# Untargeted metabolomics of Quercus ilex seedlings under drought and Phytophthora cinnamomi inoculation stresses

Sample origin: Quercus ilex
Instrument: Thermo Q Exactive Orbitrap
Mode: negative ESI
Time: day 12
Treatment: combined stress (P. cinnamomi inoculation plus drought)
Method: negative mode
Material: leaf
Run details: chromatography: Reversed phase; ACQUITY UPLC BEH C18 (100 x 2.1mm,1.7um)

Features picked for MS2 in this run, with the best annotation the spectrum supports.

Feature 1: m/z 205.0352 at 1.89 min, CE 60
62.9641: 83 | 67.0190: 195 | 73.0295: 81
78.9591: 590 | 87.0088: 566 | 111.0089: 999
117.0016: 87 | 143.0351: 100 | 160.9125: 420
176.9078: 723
Likely formula C7H10O7 ([M-H]-, ion C7H9O7-). Likely class: Carboxylic acids and derivatives.
Candidates for C7H10O7 [M-H]-, with the chance of each: 2-hydroxy-2-(2-methoxy-2-oxoethyl)butanedioic acid, COC(=O)CC(O)(CC(=O)O)C(=O)O 10%; not listed 90%
Peak formulas, by exact mass: m/z 143.0351 C6H7O4- (CH2O3 lost); m/z 111.0089 C5H3O3- (C2H6O4 lost); m/z 87.0088 C3H3O3-; m/z 73.0295 C3H5O2-; m/z 67.0190 C4H3O-

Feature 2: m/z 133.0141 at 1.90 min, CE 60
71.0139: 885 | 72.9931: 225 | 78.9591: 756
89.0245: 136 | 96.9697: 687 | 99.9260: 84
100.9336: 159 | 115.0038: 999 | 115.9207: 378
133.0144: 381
Ion formula C4H5O5-; adduct and structure open.
Peak formulas, by exact mass: m/z 133.0144 C4H5O5- (precursor); m/z 115.0038 C4H3O4- (H2O lost); m/z 89.0245 C3H5O3- (CO2 lost); m/z 72.9931 C2HO3- (C2H4O2 lost); m/z 71.0139 C3H3O2- (CH2O3 lost)

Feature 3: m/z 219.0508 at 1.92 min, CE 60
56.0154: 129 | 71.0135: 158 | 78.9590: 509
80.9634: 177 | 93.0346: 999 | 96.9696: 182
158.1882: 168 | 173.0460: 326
Ion formula C8H11O7-; adduct and structure open. Likely class: Organooxygen compounds.
Peak formulas, by exact mass: m/z 173.0460 C7H9O5- (CH2O2 lost); m/z 93.0346 C6H5O-; m/z 71.0135 C3H3O2-
